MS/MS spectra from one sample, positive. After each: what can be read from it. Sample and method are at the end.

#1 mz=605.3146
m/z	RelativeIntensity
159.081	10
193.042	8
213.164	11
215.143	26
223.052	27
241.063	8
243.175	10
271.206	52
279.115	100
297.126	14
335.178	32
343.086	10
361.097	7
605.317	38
Bis (2,4-di-tert-butylphenyl) pentaerythritol diphosphite, C33H50O6P2, [M+H]+, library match (level 2). SMILES c1(C(C)(C)C)cc(C(C)(C)C)ccc1OP1OCC2(CO1)COP(Oc1ccc(C(C)(C)C)cc1C(C)(C)C)OC2. Eluted at 1228 s.
Peak assignments: 605.317 = precursor | 335.178 = C19H28O3P+ | 279.115 = C15H20O3P+ | 271.206 = C19H27O+ | 243.175 = C17H23O+ | 223.052 = C11H12O3P+ | 215.143 = C15H19O+ | 213.164 = C16H21+ | 159.081 = C11H11O+

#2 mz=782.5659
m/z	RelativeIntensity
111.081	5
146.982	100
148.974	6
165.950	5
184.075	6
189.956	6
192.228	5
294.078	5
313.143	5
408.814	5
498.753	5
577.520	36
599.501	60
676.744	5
Lipid PC 34:1 (C42H82NO8P, [M+Na]+); chains and positions are not fixed. Confidence 0.93. Eluted at 1232 s.
Peak assignments: 577.520 = C37H69O4+ | 313.143 = C19H21O4+ | 184.075 = C12H10NO+ | 146.982 = C2H5NaO4P+ | 111.081 = C7H11O+

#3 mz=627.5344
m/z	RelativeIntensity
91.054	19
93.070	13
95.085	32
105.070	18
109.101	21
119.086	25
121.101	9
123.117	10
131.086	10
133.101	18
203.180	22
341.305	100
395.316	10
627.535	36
Likely formula C41H72O5 ([M+H-H2O]+, ion C41H71O4+). Likely class: Glycerolipids. Confidence 0.95. Eluted at 1271 s.
Peak assignments: 627.535 = precursor | 395.316 = C24H43O4+ | 341.305 = C21H41O3+ | 203.180 = C15H23+ | 133.101 = C10H13+ | 131.086 = C10H11+ | 123.117 = C9H15+ | 121.101 = C9H13+ | 119.086 = C9H11+ | 109.101 = C8H13+ | 105.070 = C8H9+ | 95.085 = C7H11+ | 93.070 = C7H9+ | 91.054 = C7H7+

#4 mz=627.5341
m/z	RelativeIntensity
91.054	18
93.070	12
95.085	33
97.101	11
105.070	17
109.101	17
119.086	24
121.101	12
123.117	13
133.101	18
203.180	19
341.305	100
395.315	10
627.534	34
Likely formula C41H72O5 ([M+H-H2O]+, ion C41H71O4+). Likely class: Glycerolipids. Confidence 0.95. Eluted at 1280 s.
Peak assignments: 627.534 = precursor | 395.315 = C24H43O4+ | 341.305 = C21H41O3+ | 203.180 = C15H23+ | 133.101 = C10H13+ | 123.117 = C9H15+ | 121.101 = C9H13+ | 119.086 = C9H11+ | 109.101 = C8H13+ | 105.070 = C8H9+ | 97.101 = C7H13+ | 95.085 = C7H11+ | 93.070 = C7H9+ | 91.054 = C7H7+

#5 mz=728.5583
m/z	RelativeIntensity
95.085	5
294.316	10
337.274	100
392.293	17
Ion formula C41H79NO7P+; adduct and structure open. Likely class: Glycerophospholipids. Confidence 1.00. Eluted at 1333 s.
Peak assignments: 337.274 = C21H37O3+ | 294.316 = C20H40N+ | 95.085 = C7H11+

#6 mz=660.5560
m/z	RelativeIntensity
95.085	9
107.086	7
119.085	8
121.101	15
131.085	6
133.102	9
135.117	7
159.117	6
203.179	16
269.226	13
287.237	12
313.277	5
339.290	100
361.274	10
Tentative composition C41H74NO5+. Eluted at 1343 s.
Peak assignments: 361.274 = C23H37O3+ | 339.290 = C21H39O3+ | 287.237 = C20H31O+ | 269.226 = C20H29+ | 203.179 = C15H23+ | 159.117 = C12H15+ | 135.117 = C10H15+ | 133.102 = C10H13+ | 131.085 = C10H11+ | 121.101 = C9H13+ | 119.085 = C9H11+ | 107.086 = C8H11+ | 95.085 = C7H11+

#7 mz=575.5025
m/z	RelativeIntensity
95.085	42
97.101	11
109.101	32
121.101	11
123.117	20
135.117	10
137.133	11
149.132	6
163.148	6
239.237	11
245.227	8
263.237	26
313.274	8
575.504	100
Ion formula C37H67O4+; adduct and structure open. Likely class: Glycerolipids. Confidence 0.99. Eluted at 1349 s.
Peak assignments: 575.504 = precursor | 313.274 = C19H37O3+ | 263.237 = C18H31O+ | 245.227 = C18H29+ | 239.237 = C16H31O+ | 163.148 = C12H19+ | 149.132 = C11H17+ | 137.133 = C10H17+ | 135.117 = C10H15+ | 123.117 = C9H15+ | 121.101 = C9H13+ | 109.101 = C8H13+ | 97.101 = C7H13+ | 95.085 = C7H11+

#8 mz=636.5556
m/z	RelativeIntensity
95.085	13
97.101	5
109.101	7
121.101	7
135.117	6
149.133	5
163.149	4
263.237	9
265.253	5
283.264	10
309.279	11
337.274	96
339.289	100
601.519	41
DG 18:1_18:2, C39H70O5, [M+NH4]+; diacylglycerol by its class-specific fragments. Eluted at 1351 s.
Peak assignments: 601.519 = C39H69O4+ (H2O + NH3 lost) | 339.289 = C21H39O3+ | 337.274 = C21H37O3+ | 309.279 = C20H37O2+ | 283.264 = C18H35O2+ | 265.253 = C18H33O+ | 263.237 = C18H31O+ | 149.133 = C11H17+ | 135.117 = C10H15+ | 121.101 = C9H13+ | 109.101 = C8H13+ | 97.101 = C7H13+ | 95.085 = C7H11+

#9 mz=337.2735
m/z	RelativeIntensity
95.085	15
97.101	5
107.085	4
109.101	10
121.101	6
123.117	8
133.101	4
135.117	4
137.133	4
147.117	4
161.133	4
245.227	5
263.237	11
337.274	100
Ion formula C21H37O3+; adduct and structure open. Confidence 1.00. May be an in-source fragment of scan 8. Eluted at 1355 s.
Peak assignments: 337.274 = precursor | 263.237 = C18H31O+ (C3H6O2 lost) | 245.227 = C18H29+ (C3H8O3 lost) | 161.133 = C12H17+ | 147.117 = C11H15+ | 137.133 = C10H17+ | 135.117 = C10H15+ | 133.101 = C10H13+ | 123.117 = C9H15+ | 121.101 = C9H13+ | 109.101 = C8H13+ | 107.085 = C8H11+ | 97.101 = C7H13+ | 95.085 = C7H11+

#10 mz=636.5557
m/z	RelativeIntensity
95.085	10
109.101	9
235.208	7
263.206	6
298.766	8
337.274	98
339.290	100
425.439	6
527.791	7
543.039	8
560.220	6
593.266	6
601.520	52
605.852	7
[M+NH4]+ of DG 18:1_18:2, C39H70O5 (rule-based lipid annotation). Eluted at 1359 s.
Peak assignments: 601.520 = C39H69O4+ (H2O + NH3 lost) | 339.290 = C21H39O3+ | 337.274 = C21H37O3+ | 109.101 = C8H13+ | 95.085 = C7H11+

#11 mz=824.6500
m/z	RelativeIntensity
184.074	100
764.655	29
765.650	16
ether phosphatidylcholine; PC O-40:4; C48H90NO7P; [M+H]+. Eluted at 1381 s.
Peak assignments: 765.650 = C47H90O5P+ (CHNO2 lost) | 184.074 = C5H15NO4P+

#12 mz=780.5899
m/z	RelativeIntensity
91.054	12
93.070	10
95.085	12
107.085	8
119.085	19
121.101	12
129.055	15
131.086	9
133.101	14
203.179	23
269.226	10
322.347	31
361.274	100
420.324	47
Ion formula C45H83NO7P+; adduct and structure open. Likely class: Glycerophospholipids. Confidence 1.00. Eluted at 1390 s.
Peak assignments: 361.274 = C23H37O3+ | 322.347 = C22H44N+ | 269.226 = C20H29+ | 203.179 = C15H23+ | 133.101 = C10H13+ | 131.086 = C10H11+ | 129.055 = C6H9O3+ | 121.101 = C9H13+ | 119.085 = C9H11+ | 107.085 = C8H11+ | 95.085 = C7H11+ | 93.070 = C7H9+ | 91.054 = C7H7+

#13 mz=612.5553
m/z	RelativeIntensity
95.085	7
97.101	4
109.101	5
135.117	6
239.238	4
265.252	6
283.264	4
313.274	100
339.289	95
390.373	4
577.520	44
diacylglycerol; DG 16:0_18:1; C37H70O5; [M+NH4]+. Eluted at 1401 s.
Peak assignments: 577.520 = C37H69O4+ (H2O + NH3 lost) | 339.289 = C21H39O3+ | 313.274 = C19H37O3+ | 283.264 = C18H35O2+ | 265.252 = C18H33O+ | 239.238 = C16H31O+ | 135.117 = C10H15+ | 109.101 = C8H13+ | 97.101 = C7H13+ | 95.085 = C7H11+

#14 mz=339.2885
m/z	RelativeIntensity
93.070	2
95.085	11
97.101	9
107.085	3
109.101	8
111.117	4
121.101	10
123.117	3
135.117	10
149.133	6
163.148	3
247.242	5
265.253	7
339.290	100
Ion formula C21H39O3+; adduct and structure open. Confidence 1.00. Eluted at 1401 s.
Peak assignments: 339.290 = precursor | 265.253 = C18H33O+ (C3H6O2 lost) | 247.242 = C18H31+ (C3H8O3 lost) | 163.148 = C12H19+ | 149.133 = C11H17+ | 135.117 = C10H15+ | 123.117 = C9H15+ | 121.101 = C9H13+ | 111.117 = C8H15+ | 109.101 = C8H13+ | 107.085 = C8H11+ | 97.101 = C7H13+ | 95.085 = C7H11+ | 93.070 = C7H9+

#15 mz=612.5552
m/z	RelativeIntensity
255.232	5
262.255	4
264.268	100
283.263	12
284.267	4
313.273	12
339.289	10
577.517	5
Ion formula C37H74NO5+; adduct and structure open. Likely class: Glycerolipids. Confidence 1.00. Eluted at 1411 s.
Peak assignments: 577.517 = C37H69O4+ (H2O + NH3 lost) | 339.289 = C21H39O3+ | 313.273 = C19H37O3+ | 283.263 = C18H35O2+ | 264.268 = C18H34N+ | 255.232 = C16H31O2+

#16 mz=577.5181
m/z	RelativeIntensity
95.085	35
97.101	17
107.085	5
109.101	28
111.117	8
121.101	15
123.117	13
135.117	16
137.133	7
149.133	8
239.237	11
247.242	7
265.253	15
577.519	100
Ion formula C37H69O4+; adduct and structure open. Likely class: Glycerolipids. Confidence 1.00. Eluted at 1411 s.
Peak assignments: 577.519 = precursor | 265.253 = C18H33O+ | 247.242 = C18H31+ | 239.237 = C16H31O+ | 149.133 = C11H17+ | 137.133 = C10H17+ | 135.117 = C10H15+ | 123.117 = C9H15+ | 121.101 = C9H13+ | 111.117 = C8H15+ | 109.101 = C8H13+ | 107.085 = C8H11+ | 97.101 = C7H13+ | 95.085 = C7H11+

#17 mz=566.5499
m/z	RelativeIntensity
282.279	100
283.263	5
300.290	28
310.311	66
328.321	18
Likely formula C36H71NO3 ([M+H]+, ion C36H72NO3+). Likely class: Fatty Acyls. Confidence 0.99. Eluted at 1414 s.
Ranked candidates for C36H71NO3 [M+H]+: N-hexadecanoyl-N-(2-hydroxyethyl)octadecanamide, CCCCCCCCCCCCCCCCCC(=O)N(CCO)C(=O)CCCCCCCCCCCCCCC: 0.06 | CCCCCCCCCCCCCCCCCC(=O)NCCOC(=O)CCCCCCCCCCCCCCC (in silico): 0.03 | CCCCCCCCCCCCCCCCCC(=O)OCCNC(=O)CCCCCCCCCCCCCCC (in silico): 0.03 | other: 0.88
Peak assignments: 328.321 = C20H42NO2+ | 310.311 = C20H40NO+ | 300.290 = C18H38NO2+ | 283.263 = C18H35O2+ | 282.279 = C18H36NO+

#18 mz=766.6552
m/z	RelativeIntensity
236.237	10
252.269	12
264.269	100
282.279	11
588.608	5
Likely formula C46H89NO8 ([M+H-H2O]+, ion C46H88NO7+). Likely class: Sphingolipids. Confidence 0.98. Eluted at 1420 s.
Peak assignments: 588.608 = C40H78NO+ | 282.279 = C18H36NO+ | 264.269 = C18H34N+ | 252.269 = C17H34N+ | 236.237 = C16H30N+

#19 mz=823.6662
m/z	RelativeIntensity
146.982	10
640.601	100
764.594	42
Likely formula C46H93N2O6P ([M+Na]+, ion C46H93N2NaO6P+). Likely class: Sphingolipids. Confidence 0.92. Eluted at 1438 s.
Peak assignments: 764.594 = C43H84NNaO6P+ (C3H9N lost) | 146.982 = C2H5NaO4P+

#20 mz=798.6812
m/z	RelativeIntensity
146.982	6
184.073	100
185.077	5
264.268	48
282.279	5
Fragments are those of a hexosylceramide. Mass fits HexCer 18:1;O2/23:0, C47H91NO8, as [M+H]+. Eluted at 1444 s.
Peak assignments: 282.279 = C18H36NO+ | 264.268 = C18H34N+

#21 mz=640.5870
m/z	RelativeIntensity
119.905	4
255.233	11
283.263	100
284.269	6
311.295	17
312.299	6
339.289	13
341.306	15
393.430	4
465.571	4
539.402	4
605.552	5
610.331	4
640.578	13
Tentative composition C39H78NO5+. Eluted at 1461 s.
Peak assignments: 605.552 = C39H73O4+ (H2O + NH3 lost) | 341.306 = C21H41O3+ | 339.289 = C21H39O3+ | 311.295 = C20H39O2+ | 283.263 = C18H35O2+ | 255.233 = C16H31O2+

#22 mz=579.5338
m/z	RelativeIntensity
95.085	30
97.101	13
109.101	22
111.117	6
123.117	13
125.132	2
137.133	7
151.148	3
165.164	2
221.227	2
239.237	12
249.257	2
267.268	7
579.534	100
Ion formula C37H71O4+; adduct and structure open. Likely class: Glycerolipids. Confidence 1.00. Eluted at 1463 s.
Peak assignments: 579.534 = precursor | 267.268 = C18H35O+ | 249.257 = C18H33+ | 239.237 = C16H31O+ | 221.227 = C16H29+ | 165.164 = C12H21+ | 151.148 = C11H19+ | 137.133 = C10H17+ | 125.132 = C9H17+ | 123.117 = C9H15+ | 111.117 = C8H15+ | 109.101 = C8H13+ | 97.101 = C7H13+ | 95.085 = C7H11+

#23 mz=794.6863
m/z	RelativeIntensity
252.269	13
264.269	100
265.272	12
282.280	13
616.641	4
Likely formula C48H93NO8 ([M+H-H2O]+, ion C48H92NO7+). Likely class: Sphingolipids. Confidence 0.99. Eluted at 1469 s.
Peak assignments: 616.641 = C42H82NO+ | 282.280 = C18H36NO+ | 264.269 = C18H34N+ | 252.269 = C17H34N+

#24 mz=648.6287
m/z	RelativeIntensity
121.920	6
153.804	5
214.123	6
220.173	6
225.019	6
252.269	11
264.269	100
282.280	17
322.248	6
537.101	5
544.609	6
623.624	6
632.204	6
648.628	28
[M+H]+ of Cer 18:1;O2/24:1, C42H81NO3 (rule-based lipid annotation). Eluted at 1471 s.
Peak assignments: 648.628 = precursor | 282.280 = C18H36NO+ | 264.269 = C18H34N+ | 252.269 = C17H34N+

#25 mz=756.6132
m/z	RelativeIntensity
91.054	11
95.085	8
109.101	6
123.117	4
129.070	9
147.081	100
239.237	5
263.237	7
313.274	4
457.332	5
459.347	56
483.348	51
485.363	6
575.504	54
Likely formula C47H78O6 ([M+NH4]+, ion C47H82NO6+). Likely class: Glycerolipids. Confidence 0.96. Eluted at 1472 s.
Ranked candidates for C47H78O6 [M+NH4]+: CCCCCC=CCC=CCCCCCCCC(=O)OCC(COC(=O)CCCc1ccccc1)OC(=O)CCCCCCCCCCCCCCC (in silico): 0.08 | CCCCCC=CCC=CCCCCCCCC(=O)OC(COC(=O)CCCCCCCCCCCCCCC)COC(=O)CCCc1ccccc1 (in silico): 0.05 | other: 0.87
Peak assignments: 575.504 = C37H67O4+ | 485.363 = C31H49O4+ | 483.348 = C31H47O4+ | 459.347 = C29H47O4+ | 457.332 = C29H45O4+ | 313.274 = C19H37O3+ | 263.237 = C18H31O+ | 239.237 = C16H31O+ | 147.081 = C10H11O+ | 129.070 = C10H9+ | 123.117 = C9H15+ | 109.101 = C8H13+ | 95.085 = C7H11+ | 91.054 = C7H7+

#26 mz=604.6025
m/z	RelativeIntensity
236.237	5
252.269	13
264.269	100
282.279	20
Level 3: Cer 18:1;O2/22:0 | C40H79NO3 | [M+H-H2O]+. Double-bond positions are not determined. Eluted at 1473 s.
Peak assignments: 282.279 = C18H36NO+ | 264.269 = C18H34N+ | 252.269 = C17H34N+ | 236.237 = C16H30N+

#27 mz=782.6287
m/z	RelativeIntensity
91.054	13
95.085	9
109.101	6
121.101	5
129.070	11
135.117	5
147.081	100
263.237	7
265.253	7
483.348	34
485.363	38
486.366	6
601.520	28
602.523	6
Likely formula C49H80O6 ([M+NH4]+, ion C49H84NO6+). Likely class: Glycerolipids. Confidence 0.98. Eluted at 1475 s.
Ranked candidates for C49H80O6 [M+NH4]+: CCCCCC=CCC=CCCCCCCCC(=O)OC(COC(=O)CCCCCCCC=CCCCCCCCC)COC(=O)CCCc1ccccc1 (in silico): 0.12 | CCCCCC=CCC=CCCCCCCCC(=O)OCC(COC(=O)CCCCCCCC=CCCCCCCCC)OC(=O)CCCc1ccccc1 (in silico): 0.03 | other: 0.85
Peak assignments: 601.520 = C39H69O4+ | 485.363 = C31H49O4+ | 483.348 = C31H47O4+ | 265.253 = C18H33O+ | 263.237 = C18H31O+ | 147.081 = C10H11O+ | 135.117 = C10H15+ | 129.070 = C10H9+ | 121.101 = C9H13+ | 109.101 = C8H13+ | 95.085 = C7H11+ | 91.054 = C7H7+

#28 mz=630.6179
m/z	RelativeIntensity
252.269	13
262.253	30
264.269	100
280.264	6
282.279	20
Lipid: Cer 42:2;O2 (C42H81NO3, [M+H-H2O]+). Eluted at 1477 s.
Peak assignments: 282.279 = C18H36NO+ | 280.264 = C18H34NO+ | 264.269 = C18H34N+ | 262.253 = C18H32N+ | 252.269 = C17H34N+

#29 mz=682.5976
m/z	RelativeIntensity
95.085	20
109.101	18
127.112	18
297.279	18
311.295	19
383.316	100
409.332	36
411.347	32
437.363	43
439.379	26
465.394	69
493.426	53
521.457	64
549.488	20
[M+NH4]+ of TG 38:1, C41H76O6 (rule-based lipid annotation). Eluted at 1477 s.
Peak assignments: 549.488 = C35H65O4+ | 521.457 = C33H61O4+ | 493.426 = C31H57O4+ | 465.394 = C29H53O4+ | 439.379 = C27H51O4+ | 437.363 = C27H49O4+ | 411.347 = C25H47O4+ | 409.332 = C25H45O4+ | 383.316 = C23H43O4+ | 311.295 = C20H39O2+ | 297.279 = C19H37O2+ | 127.112 = C8H15O+ | 109.101 = C8H13+ | 95.085 = C7H11+

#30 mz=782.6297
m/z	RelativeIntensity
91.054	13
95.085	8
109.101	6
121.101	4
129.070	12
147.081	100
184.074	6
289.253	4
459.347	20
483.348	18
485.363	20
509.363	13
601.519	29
Likely formula C49H80O6 ([M+NH4]+, ion C49H84NO6+). Likely class: Glycerolipids. Confidence 0.99. Eluted at 1483 s.
Ranked candidates for C49H80O6 [M+NH4]+: CCCCCC=CCC=CCCCCCCCC(=O)OC(COC(=O)CCCCCCCC=CCCCCCCCC)COC(=O)CCCc1ccccc1 (in silico): 0.12 | CCCCCC=CCC=CCCCCCCCC(=O)OCC(COC(=O)CCCCCCCC=CCCCCCCCC)OC(=O)CCCc1ccccc1 (in silico): 0.03 | other: 0.85
Peak assignments: 601.519 = C39H69O4+ | 509.363 = C33H49O4+ | 485.363 = C31H49O4+ | 483.348 = C31H47O4+ | 459.347 = C29H47O4+ | 289.253 = C20H33O+ | 147.081 = C10H11O+ | 129.070 = C10H9+ | 121.101 = C9H13+ | 109.101 = C8H13+ | 95.085 = C7H11+ | 91.054 = C7H7+

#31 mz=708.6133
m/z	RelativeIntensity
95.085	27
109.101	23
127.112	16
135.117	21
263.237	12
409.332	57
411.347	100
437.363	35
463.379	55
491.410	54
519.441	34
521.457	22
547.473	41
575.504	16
[M+NH4]+ of TG 40:2, C43H78O6 (rule-based lipid annotation). Only the total of carbons and double bonds is known. Eluted at 1484 s.
Peak assignments: 575.504 = C37H67O4+ | 547.473 = C35H63O4+ | 521.457 = C33H61O4+ | 519.441 = C33H59O4+ | 491.410 = C31H55O4+ | 463.379 = C29H51O4+ | 437.363 = C27H49O4+ | 411.347 = C25H47O4+ | 409.332 = C25H45O4+ | 263.237 = C18H31O+ | 135.117 = C10H15+ | 127.112 = C8H15O+ | 109.101 = C8H13+ | 95.085 = C7H11+

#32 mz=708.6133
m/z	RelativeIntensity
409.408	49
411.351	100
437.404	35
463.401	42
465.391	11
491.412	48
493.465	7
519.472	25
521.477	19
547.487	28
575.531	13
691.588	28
[M+NH4]+ of TG 40:2, C43H78O6 (rule-based lipid annotation). Eluted at 1484 s.
Peak assignments: 691.588 = C43H79O6+ (NH3 lost) | 491.412 = C31H55O4+ | 463.401 = C26H55O6+

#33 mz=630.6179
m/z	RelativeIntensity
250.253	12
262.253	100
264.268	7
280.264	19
Ion formula C42H80NO2+; adduct and structure open. Likely class: Fatty Acyls. Confidence 1.00. Eluted at 1485 s.
Peak assignments: 280.264 = C18H34NO+ | 264.268 = C18H34N+ | 262.253 = C18H32N+ | 250.253 = C17H32N+

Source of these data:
Organism: Homo sapiens
MS platform: LTQ Velos ETD
Study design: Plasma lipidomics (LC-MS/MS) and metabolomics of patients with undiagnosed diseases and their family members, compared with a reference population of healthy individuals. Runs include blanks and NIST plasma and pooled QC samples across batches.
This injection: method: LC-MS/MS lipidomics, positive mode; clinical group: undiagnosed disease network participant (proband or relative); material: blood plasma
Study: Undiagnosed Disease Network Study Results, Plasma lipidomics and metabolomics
